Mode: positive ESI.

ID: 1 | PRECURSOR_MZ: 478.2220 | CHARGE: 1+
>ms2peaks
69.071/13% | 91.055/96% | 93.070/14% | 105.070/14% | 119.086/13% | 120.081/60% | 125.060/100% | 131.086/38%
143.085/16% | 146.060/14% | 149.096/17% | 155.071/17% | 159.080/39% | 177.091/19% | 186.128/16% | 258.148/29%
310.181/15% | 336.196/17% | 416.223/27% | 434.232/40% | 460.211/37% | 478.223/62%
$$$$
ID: Ion formula C28H32NO6+; adduct and structure open. Estimated probability 1.00. Retention time: 205 s.
Fragment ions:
- m/z 69.071 C5H9+
- m/z 91.055 C7H7+
- m/z 93.070 C7H9+
- m/z 105.070 C8H9+
- m/z 119.086 C9H11+
- m/z 120.081 C8H10N+
- m/z 125.060 C7H9O2+
- m/z 131.086 C10H11+
- m/z 143.085 C11H11+
- m/z 146.060 C9H8NO+
- m/z 149.096 C10H13O+
- m/z 155.071 C8H11O3+
- m/z 159.080 C11H11O+
- m/z 177.091 C11H13O2+
- m/z 186.128 C13H16N+
- m/z 258.148 C16H20NO2+
- m/z 310.181 C20H24NO2+
- m/z 336.196 C22H26NO2+
- m/z 416.223 C27H30NO3+ loss of CH2O3
- m/z 434.232 C27H32NO4+ loss of CO2
- m/z 478.223 precursor

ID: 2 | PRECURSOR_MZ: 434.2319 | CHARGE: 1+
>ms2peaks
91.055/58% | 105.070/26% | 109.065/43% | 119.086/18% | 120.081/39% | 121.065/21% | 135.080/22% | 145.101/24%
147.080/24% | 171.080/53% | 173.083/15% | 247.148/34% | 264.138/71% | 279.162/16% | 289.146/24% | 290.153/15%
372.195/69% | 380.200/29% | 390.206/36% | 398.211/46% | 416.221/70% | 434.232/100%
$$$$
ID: Ion formula C27H32NO4+; adduct and structure open. Possibly formed in the source. Estimated probability 0.99. Retention time: 198 s.
Fragment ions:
- m/z 91.055 C7H7+
- m/z 105.070 C8H9+
- m/z 109.065 C7H9O+
- m/z 119.086 C9H11+
- m/z 120.081 C8H10N+
- m/z 121.065 C8H9O+
- m/z 135.080 C9H11O+
- m/z 145.101 C11H13+
- m/z 147.080 C10H11O+
- m/z 171.080 C12H11O+
- m/z 247.148 C19H19+
- m/z 264.138 C18H18NO+
- m/z 279.162 C19H21NO+•
- m/z 289.146 C20H19NO+•
- m/z 290.153 C17H22O4+•
- m/z 380.200 C27H26NO+ loss of 3 H2O
- m/z 390.206 C25H28NO3+ loss of C2H4O
- m/z 398.211 C27H28NO2+ loss of 2 H2O
- m/z 434.232 precursor

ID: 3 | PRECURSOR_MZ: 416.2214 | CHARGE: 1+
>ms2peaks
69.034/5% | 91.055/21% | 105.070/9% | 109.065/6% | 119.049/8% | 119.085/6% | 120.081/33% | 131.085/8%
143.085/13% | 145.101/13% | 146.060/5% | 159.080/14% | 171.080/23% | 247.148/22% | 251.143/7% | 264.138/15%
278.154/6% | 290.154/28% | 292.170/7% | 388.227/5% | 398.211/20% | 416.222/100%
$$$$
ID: Ion formula C27H30NO3+; adduct and structure open. Estimated probability 0.92. Retention time: 204 s.
Fragment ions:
- m/z 69.034 C4H5O+
- m/z 91.055 C7H7+
- m/z 105.070 C8H9+
- m/z 109.065 C7H9O+
- m/z 119.049 C8H7O+
- m/z 119.085 C9H11+
- m/z 120.081 C8H10N+
- m/z 131.085 C10H11+
- m/z 143.085 C11H11+
- m/z 145.101 C11H13+
- m/z 146.060 C9H8NO+
- m/z 159.080 C11H11O+
- m/z 171.080 C12H11O+
- m/z 247.148 C19H19+
- m/z 251.143 C18H19O+
- m/z 264.138 C18H18NO+
- m/z 278.154 C19H20NO+
- m/z 290.154 C20H20NO+
- m/z 292.170 C20H22NO+
- m/z 388.227 C26H30NO2+ loss of CO
- m/z 398.211 C27H28NO2+ loss of H2O
- m/z 416.222 precursor

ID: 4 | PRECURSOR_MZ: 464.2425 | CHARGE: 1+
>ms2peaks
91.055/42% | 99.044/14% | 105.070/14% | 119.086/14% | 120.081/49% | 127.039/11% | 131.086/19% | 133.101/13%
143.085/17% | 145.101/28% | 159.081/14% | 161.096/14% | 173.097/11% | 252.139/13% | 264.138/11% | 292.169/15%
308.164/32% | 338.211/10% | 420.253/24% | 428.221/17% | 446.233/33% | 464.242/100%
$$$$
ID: Ion formula C28H34NO5+; adduct and structure open. Estimated probability 0.98. Retention time: 197 s.
Fragment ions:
- m/z 91.055 C7H7+
- m/z 99.044 C5H7O2+
- m/z 105.070 C8H9+
- m/z 119.086 C9H11+
- m/z 120.081 C8H10N+
- m/z 127.039 C6H7O3+
- m/z 131.086 C10H11+
- m/z 133.101 C10H13+
- m/z 143.085 C11H11+
- m/z 145.101 C11H13+
- m/z 159.081 C11H11O+
- m/z 161.096 C11H13O+
- m/z 173.097 C12H13O+
- m/z 252.139 C17H18NO+
- m/z 292.169 C17H24O4+•
- m/z 308.164 C17H24O5+•
- m/z 338.211 C22H28NO2+
- m/z 420.253 C27H34NO3+ loss of CO2
- m/z 446.233 C28H32NO4+ loss of H2O
- m/z 464.242 precursor

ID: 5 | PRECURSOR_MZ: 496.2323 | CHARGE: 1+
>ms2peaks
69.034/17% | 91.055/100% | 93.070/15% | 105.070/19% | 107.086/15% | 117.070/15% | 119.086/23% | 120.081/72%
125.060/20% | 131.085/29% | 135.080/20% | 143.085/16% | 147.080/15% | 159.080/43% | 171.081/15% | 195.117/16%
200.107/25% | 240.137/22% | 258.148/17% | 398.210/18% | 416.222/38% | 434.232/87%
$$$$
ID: Tentative: Cytochalasine (C28H33NO7, [M+H]+), CC1CC=CC2C3OC3(C)C(C)C3C(Cc4ccccc4)N=C(O)C23OC(=O)OC=CC(C)(O)C1=O, or a close isomer. (Alkaloids and derivatives / Cytochalasans). Retention time: 206 s.
Fragment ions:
- m/z 91.055 C7H7+
- m/z 93.070 C7H9+
- m/z 105.070 C8H9+
- m/z 117.070 C9H9+
- m/z 119.086 C9H11+
- m/z 120.081 C8H10N+
- m/z 125.060 C7H9O2+
- m/z 131.085 C10H11+
- m/z 135.080 C9H11O+
- m/z 143.085 C11H11+
- m/z 147.080 C10H11O+
- m/z 159.080 C11H11O+
- m/z 195.117 C15H15+
- m/z 200.107 C13H14NO+
- m/z 398.210 C24H30O5+•
- m/z 416.222 C27H30NO3+ loss of CH4O4
- m/z 434.232 C27H32NO4+ loss of CH2O3

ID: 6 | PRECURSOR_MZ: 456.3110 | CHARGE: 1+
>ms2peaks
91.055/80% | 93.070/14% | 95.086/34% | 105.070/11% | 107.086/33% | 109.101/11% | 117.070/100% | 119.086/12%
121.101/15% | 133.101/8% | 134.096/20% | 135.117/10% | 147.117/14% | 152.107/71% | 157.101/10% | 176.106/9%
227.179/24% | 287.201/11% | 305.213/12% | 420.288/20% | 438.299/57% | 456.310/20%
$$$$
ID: Ion formula C28H42NO4+; adduct and structure open. Estimated probability 0.99. Retention time: 206 s.
Fragment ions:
- m/z 91.055 C7H7+
- m/z 93.070 C7H9+
- m/z 95.086 C7H11+
- m/z 105.070 C8H9+
- m/z 107.086 C8H11+
- m/z 109.101 C8H13+
- m/z 117.070 C9H9+
- m/z 119.086 C9H11+
- m/z 121.101 C9H13+
- m/z 133.101 C10H13+
- m/z 134.096 C9H12N+
- m/z 135.117 C10H15+
- m/z 147.117 C11H15+
- m/z 152.107 C9H14NO+
- m/z 157.101 C12H13+
- m/z 176.106 C11H14NO+
- m/z 287.201 C19H27O2+
- m/z 305.213 C19H29O3+
- m/z 456.310 precursor

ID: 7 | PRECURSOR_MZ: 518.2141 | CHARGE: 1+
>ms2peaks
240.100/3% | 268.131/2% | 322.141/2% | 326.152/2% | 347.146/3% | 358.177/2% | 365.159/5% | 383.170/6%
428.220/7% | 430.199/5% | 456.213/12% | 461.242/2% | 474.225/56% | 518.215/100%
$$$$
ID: Ion formula C28H33NNaO7+; adduct and structure open. Likely class: Cytochalasans. Estimated probability 1.00. Retention time: 205 s.
Fragment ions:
- m/z 240.100 C13H15NNaO2+
- m/z 326.152 C21H21NNaO+
- m/z 347.146 C17H24NaO6+
- m/z 383.170 C20H26NNaO5+•
- m/z 428.220 C26H31NNaO3+ loss of C2H2O4
- m/z 430.199 C25H29NNaO4+ loss of C3H4O3
- m/z 474.225 C27H33NNaO5+ loss of CO2
- m/z 518.215 precursor

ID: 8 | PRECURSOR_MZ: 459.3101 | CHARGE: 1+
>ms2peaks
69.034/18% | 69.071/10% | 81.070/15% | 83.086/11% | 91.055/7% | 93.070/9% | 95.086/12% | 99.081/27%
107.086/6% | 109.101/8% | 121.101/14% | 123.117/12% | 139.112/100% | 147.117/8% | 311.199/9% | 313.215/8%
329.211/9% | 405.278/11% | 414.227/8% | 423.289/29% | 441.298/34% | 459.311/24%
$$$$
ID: Ion formula C28H43O5+; adduct and structure open. Estimated probability 0.96. Retention time: 199 s.
Fragment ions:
- m/z 69.034 C4H5O+
- m/z 69.071 C5H9+
- m/z 81.070 C6H9+
- m/z 83.086 C6H11+
- m/z 91.055 C7H7+
- m/z 93.070 C7H9+
- m/z 95.086 C7H11+
- m/z 99.081 C6H11O+
- m/z 107.086 C8H11+
- m/z 109.101 C8H13+
- m/z 121.101 C9H13+
- m/z 123.117 C9H15+
- m/z 139.112 C9H15O+
- m/z 147.117 C11H15+
- m/z 329.211 C21H29O3+
- m/z 423.289 C28H39O3+ loss of 2 H2O
- m/z 459.311 precursor

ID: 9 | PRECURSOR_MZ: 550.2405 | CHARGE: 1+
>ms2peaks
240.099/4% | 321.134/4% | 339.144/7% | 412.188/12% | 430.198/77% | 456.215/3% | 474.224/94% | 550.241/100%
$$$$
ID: C29H37NNaO8+; most likely C29H37NO8 as [M+Na]+. No structure assigned. Likely class: Isoindoles and derivatives. Estimated probability 0.96. Retention time: 196 s.
Structure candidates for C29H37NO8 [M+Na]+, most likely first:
- COC(=O)OC12C(=O)NC(Cc3ccccc3)C1C(C)C1(C)OC1C2C=CCC(C)C(=O)C(C)(O)CC=O: 41%
- Cytochalasin Z19, C=C1C(C)C2C(Cc3ccccc3)NC(=O)C2(OC(=O)OC)C(C=CCC(C)C(=O)C(C)(O)CC=O)C1O: 9%
- other: 50%
Fragment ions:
- m/z 240.099 C13H15NNaO2+
- m/z 321.134 C17H21O6+
- m/z 412.188 C25H27NNaO3+
- m/z 430.198 C25H29NNaO4+
- m/z 474.224 C27H33NNaO5+ loss of C2H4O3
- m/z 550.241 precursor

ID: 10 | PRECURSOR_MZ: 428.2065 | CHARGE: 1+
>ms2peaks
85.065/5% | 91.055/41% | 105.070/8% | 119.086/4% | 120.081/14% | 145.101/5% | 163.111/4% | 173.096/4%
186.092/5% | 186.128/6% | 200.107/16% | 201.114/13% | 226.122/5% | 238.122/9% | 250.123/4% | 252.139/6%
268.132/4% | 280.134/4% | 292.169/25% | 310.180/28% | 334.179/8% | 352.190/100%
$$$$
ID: Ion formula C24H30NO6+; adduct and structure open. Estimated probability 0.99. Retention time: 191 s.
Fragment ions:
- m/z 85.065 C5H9O+
- m/z 91.055 C7H7+
- m/z 105.070 C8H9+
- m/z 119.086 C9H11+
- m/z 120.081 C8H10N+
- m/z 145.101 C11H13+
- m/z 186.092 C12H12NO+
- m/z 186.128 C13H16N+
- m/z 200.107 C13H14NO+
- m/z 201.114 C13H15NO+•
- m/z 226.122 C15H16NO+
- m/z 238.122 C16H16NO+
- m/z 252.139 C17H18NO+
- m/z 292.169 C20H22NO+
- m/z 310.180 C20H24NO2+
- m/z 352.190 C22H26NO3+ loss of C2H4O3

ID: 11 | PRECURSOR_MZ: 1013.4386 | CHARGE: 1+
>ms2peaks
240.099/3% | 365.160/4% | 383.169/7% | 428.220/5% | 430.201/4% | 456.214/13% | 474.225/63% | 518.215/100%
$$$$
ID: Ion formula C56H66N2NaO14+; adduct and structure open. Estimated probability 0.98. Retention time: 205 s.
Fragment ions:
- m/z 365.160 C19H25O7+
- m/z 428.220 C26H31NNaO3+
- m/z 456.214 C27H31NNaO4+

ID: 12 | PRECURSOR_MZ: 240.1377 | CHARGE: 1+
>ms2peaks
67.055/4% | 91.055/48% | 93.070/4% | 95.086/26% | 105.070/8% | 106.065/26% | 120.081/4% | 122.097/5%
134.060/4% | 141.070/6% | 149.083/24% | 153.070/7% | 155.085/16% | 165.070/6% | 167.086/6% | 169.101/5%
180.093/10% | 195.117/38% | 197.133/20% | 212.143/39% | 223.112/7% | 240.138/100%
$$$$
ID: Best ion formula, uncertain: C16H18NO+. Estimated probability 0.78. Retention time: 204 s.
Fragment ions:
- m/z 67.055 C5H7+
- m/z 91.055 C7H7+
- m/z 93.070 C7H9+
- m/z 95.086 C7H11+
- m/z 105.070 C8H9+
- m/z 106.065 C7H8N+
- m/z 120.081 C8H10N+
- m/z 122.097 C8H12N+
- m/z 134.060 C8H8NO+
- m/z 141.070 C11H9+ loss of C5H9NO
- m/z 149.083 C9H11NO+•
- m/z 153.070 C12H9+ loss of C4H9NO
- m/z 155.085 C12H11+ loss of C4H7NO
- m/z 165.070 C13H9+ loss of C3H9NO
- m/z 167.086 C13H11+ loss of C3H7NO
- m/z 180.093 C14H12+•
- m/z 195.117 C15H15+ loss of CH3NO
- m/z 197.133 C15H17+ loss of HNCO
- m/z 212.143 C15H18N+ loss of CO
- m/z 223.112 C16H15O+ loss of NH3
- m/z 240.138 precursor

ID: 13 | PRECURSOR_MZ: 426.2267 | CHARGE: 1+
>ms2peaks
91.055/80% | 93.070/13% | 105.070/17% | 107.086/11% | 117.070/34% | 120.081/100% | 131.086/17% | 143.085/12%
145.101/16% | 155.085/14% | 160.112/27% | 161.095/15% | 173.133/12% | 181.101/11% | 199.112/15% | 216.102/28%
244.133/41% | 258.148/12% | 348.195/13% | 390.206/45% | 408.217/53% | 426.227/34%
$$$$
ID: Ion formula C25H32NO5+; adduct and structure open. Likely class: Isoindoles and derivatives. Estimated probability 0.94. Retention time: 204 s.
Fragment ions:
- m/z 91.055 C7H7+
- m/z 93.070 C7H9+
- m/z 105.070 C8H9+
- m/z 107.086 C8H11+
- m/z 117.070 C9H9+
- m/z 120.081 C8H10N+
- m/z 131.086 C10H11+
- m/z 143.085 C11H11+
- m/z 145.101 C11H13+
- m/z 155.085 C12H11+
- m/z 160.112 C11H14N+
- m/z 173.133 C13H17+
- m/z 181.101 C14H13+
- m/z 199.112 C14H15O+
- m/z 216.102 C13H14NO2+
- m/z 258.148 C16H20NO2+
- m/z 348.195 C20H28O5+•
- m/z 408.217 C25H30NO4+ loss of H2O
- m/z 426.227 precursor

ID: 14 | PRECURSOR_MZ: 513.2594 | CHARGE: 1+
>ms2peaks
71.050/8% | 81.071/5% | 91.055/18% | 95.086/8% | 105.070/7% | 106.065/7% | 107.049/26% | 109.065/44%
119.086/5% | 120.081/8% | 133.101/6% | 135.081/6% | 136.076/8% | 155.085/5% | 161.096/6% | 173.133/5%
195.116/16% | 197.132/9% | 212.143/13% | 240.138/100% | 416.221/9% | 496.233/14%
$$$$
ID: C28H37N2O7+; most likely C28H33NO7 as [M+NH4]+. No structure assigned. Estimated probability 0.80. Retention time: 196 s.
Structure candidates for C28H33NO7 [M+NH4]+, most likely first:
- Cytochalasine, CC1CC=CC2C3OC3(C)C(C)C3C(Cc4ccccc4)NC(=O)C23OC(=O)OC=CC(C)(O)C1=O: 30%
- CC1=C(C)C2C(Cc3ccccc3)NC(=O)C23OC(=O)OC=CC(C)(O)C(=O)C(C)CC=CC3C1O: 21%
- other: 49%
Fragment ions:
- m/z 71.050 C4H7O+
- m/z 81.071 C6H9+
- m/z 91.055 C7H7+
- m/z 95.086 C7H11+
- m/z 105.070 C8H9+
- m/z 106.065 C7H8N+
- m/z 107.049 C7H7O+
- m/z 109.065 C7H9O+
- m/z 119.086 C9H11+
- m/z 120.081 C8H10N+
- m/z 133.101 C10H13+
- m/z 135.081 C9H11O+
- m/z 136.076 C8H10NO+
- m/z 155.085 C12H11+
- m/z 161.096 C11H13O+
- m/z 173.133 C13H17+
- m/z 195.116 C15H15+
- m/z 197.132 C15H17+
- m/z 240.138 C16H18NO+
- m/z 496.233 C28H34NO7+ loss of NH3

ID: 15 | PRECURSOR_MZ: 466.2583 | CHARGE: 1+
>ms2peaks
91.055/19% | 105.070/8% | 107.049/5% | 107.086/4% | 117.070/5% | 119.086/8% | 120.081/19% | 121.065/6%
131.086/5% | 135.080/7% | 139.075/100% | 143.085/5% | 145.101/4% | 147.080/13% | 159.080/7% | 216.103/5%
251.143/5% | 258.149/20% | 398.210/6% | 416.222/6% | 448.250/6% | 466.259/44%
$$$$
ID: Ion formula C28H36NO5+; adduct and structure open. Estimated probability 0.95. Retention time: 192 s.
Fragment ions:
- m/z 91.055 C7H7+
- m/z 105.070 C8H9+
- m/z 107.049 C7H7O+
- m/z 107.086 C8H11+
- m/z 117.070 C9H9+
- m/z 119.086 C9H11+
- m/z 120.081 C8H10N+
- m/z 121.065 C8H9O+
- m/z 131.086 C10H11+
- m/z 135.080 C9H11O+
- m/z 139.075 C8H11O2+
- m/z 143.085 C11H11+
- m/z 145.101 C11H13+
- m/z 147.080 C10H11O+
- m/z 159.080 C11H11O+
- m/z 216.103 C13H14NO2+
- m/z 251.143 C18H19O+
- m/z 258.149 C16H20NO2+
- m/z 416.222 C27H30NO3+ loss of CH6O2
- m/z 448.250 C28H34NO4+ loss of H2O
- m/z 466.259 precursor

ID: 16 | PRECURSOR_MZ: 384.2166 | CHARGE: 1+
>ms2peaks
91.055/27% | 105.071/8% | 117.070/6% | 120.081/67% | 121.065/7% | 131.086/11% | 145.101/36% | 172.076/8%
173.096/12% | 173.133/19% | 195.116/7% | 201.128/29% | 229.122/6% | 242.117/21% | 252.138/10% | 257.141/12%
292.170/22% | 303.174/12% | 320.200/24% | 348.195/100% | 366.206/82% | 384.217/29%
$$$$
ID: Ion formula C23H30NO4+; adduct and structure open. Estimated probability 0.99. Retention time: 203 s.
Fragment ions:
- m/z 91.055 C7H7+
- m/z 105.071 C8H9+
- m/z 117.070 C9H9+
- m/z 120.081 C8H10N+
- m/z 121.065 C8H9O+
- m/z 131.086 C10H11+
- m/z 145.101 C11H13+
- m/z 172.076 C11H10NO+
- m/z 173.096 C12H13O+
- m/z 173.133 C13H17+
- m/z 195.116 C15H15+
- m/z 201.128 C14H17O+
- m/z 229.122 C15H17O2+
- m/z 252.138 C17H18NO+
- m/z 292.170 C20H22NO+ loss of C3H8O3
- m/z 303.174 C22H23O+ loss of CH7NO3
- m/z 320.200 C19H28O4+•
- m/z 348.195 C23H26NO2+ loss of 2 H2O
- m/z 366.206 C23H28NO3+ loss of H2O
- m/z 384.217 precursor

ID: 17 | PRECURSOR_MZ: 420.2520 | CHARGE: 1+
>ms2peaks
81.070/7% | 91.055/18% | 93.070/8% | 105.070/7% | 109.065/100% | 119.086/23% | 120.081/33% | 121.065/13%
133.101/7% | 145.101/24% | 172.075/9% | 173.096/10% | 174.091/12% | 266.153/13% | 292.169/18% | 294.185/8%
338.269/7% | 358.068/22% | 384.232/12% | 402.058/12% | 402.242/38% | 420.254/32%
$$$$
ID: Ion formula C27H34NO3+; adduct and structure open. Estimated probability 0.98. Retention time: 193 s.
Fragment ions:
- m/z 81.070 C6H9+
- m/z 91.055 C7H7+
- m/z 93.070 C7H9+
- m/z 105.070 C8H9+
- m/z 109.065 C7H9O+
- m/z 119.086 C9H11+
- m/z 120.081 C8H10N+
- m/z 121.065 C8H9O+
- m/z 133.101 C10H13+
- m/z 145.101 C11H13+
- m/z 172.075 C11H10NO+
- m/z 173.096 C12H13O+
- m/z 174.091 C11H12NO+
- m/z 294.185 C20H24NO+
- m/z 384.232 C27H30NO+ loss of 2 H2O
- m/z 402.242 C27H32NO2+ loss of H2O
- m/z 420.254 precursor

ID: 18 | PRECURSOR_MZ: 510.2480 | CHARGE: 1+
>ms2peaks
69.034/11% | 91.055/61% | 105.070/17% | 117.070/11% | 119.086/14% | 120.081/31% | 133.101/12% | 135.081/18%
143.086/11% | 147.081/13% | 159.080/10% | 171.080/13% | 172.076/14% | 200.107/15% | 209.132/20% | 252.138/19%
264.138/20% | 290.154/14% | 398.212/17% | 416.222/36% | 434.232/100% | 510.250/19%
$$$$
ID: Ion formula C29H36NO7+; adduct and structure open. Estimated probability 1.00. Retention time: 202 s.
Fragment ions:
- m/z 69.034 C4H5O+
- m/z 91.055 C7H7+
- m/z 105.070 C8H9+
- m/z 117.070 C9H9+
- m/z 119.086 C9H11+
- m/z 120.081 C8H10N+
- m/z 133.101 C10H13+
- m/z 135.081 C9H11O+
- m/z 143.086 C11H11+
- m/z 147.081 C10H11O+
- m/z 159.080 C11H11O+
- m/z 171.080 C12H11O+
- m/z 172.076 C11H10NO+
- m/z 200.107 C13H14NO+
- m/z 252.138 C17H18NO+
- m/z 264.138 C18H18NO+
- m/z 290.154 C20H20NO+
- m/z 398.212 C27H28NO2+
- m/z 416.222 C27H30NO3+ loss of C2H6O4
- m/z 434.232 C27H32NO4+ loss of C2H4O3
- m/z 510.250 precursor

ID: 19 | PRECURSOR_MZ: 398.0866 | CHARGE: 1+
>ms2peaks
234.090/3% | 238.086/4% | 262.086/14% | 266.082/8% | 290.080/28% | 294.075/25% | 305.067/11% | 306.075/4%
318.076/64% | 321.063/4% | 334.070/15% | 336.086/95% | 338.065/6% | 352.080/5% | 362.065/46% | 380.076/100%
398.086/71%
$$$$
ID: C20H16NO8+; most likely C20H15NO8 as [M+H]+. No structure assigned. Estimated probability 0.87. Retention time: 193 s.
Fragment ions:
- m/z 238.086 C15H12NO2+
- m/z 262.086 C17H12NO2+
- m/z 266.082 C16H12NO3+
- m/z 305.067 C15H13O7+ loss of C5H3NO
- m/z 318.076 C19H12NO4+ loss of CH4O4
- m/z 334.070 C16H14O8+•
- m/z 338.065 C18H12NO6+ loss of C2H4O2
- m/z 362.065 C20H12NO6+ loss of 2 H2O
- m/z 380.076 C20H14NO7+ loss of H2O
- m/z 398.086 precursor

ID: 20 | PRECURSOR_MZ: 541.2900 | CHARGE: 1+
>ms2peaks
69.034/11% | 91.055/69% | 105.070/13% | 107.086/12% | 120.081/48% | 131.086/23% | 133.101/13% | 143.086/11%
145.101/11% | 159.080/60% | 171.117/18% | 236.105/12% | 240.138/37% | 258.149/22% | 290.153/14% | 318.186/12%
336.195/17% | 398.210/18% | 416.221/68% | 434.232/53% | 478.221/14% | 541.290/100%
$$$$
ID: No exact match. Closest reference: Cytochalasine, CC1CC=CC2C3OC3(C)C(C)C3C(Cc4ccccc4)N=C(O)C23OC(=O)OC=CC(C)(O)C1=O ([M+NH4]+ 513.2595), shifted by +28.0313 (+C2H4). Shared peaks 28, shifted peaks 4. So [M+NH4]+ of C30H37NO7. The formula is firmer than the structure. Retention time: 203 s.
Fragment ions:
- m/z 69.034 C4H5O+
- m/z 91.055 C7H7+
- m/z 105.070 C8H9+
- m/z 107.086 C8H11+
- m/z 120.081 C8H10N+
- m/z 131.086 C10H11+
- m/z 133.101 C10H13+
- m/z 143.086 C11H11+
- m/z 145.101 C11H13+
- m/z 159.080 C11H11O+
- m/z 171.117 C13H15+
- m/z 258.149 C16H20NO2+
- m/z 290.153 C17H22O4+•
- m/z 318.186 C22H24NO+
- m/z 336.195 C19H28O5+•
- m/z 398.210 C24H30O5+•
- m/z 416.221 C24H32O6+•
- m/z 434.232 C27H32NO4+
- m/z 541.290 precursor

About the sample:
Species: Solanum tuberosum
MS platform: Orbitrap
Material: tuber skin (periderm)
Extract: methanol with 1% acetic acid
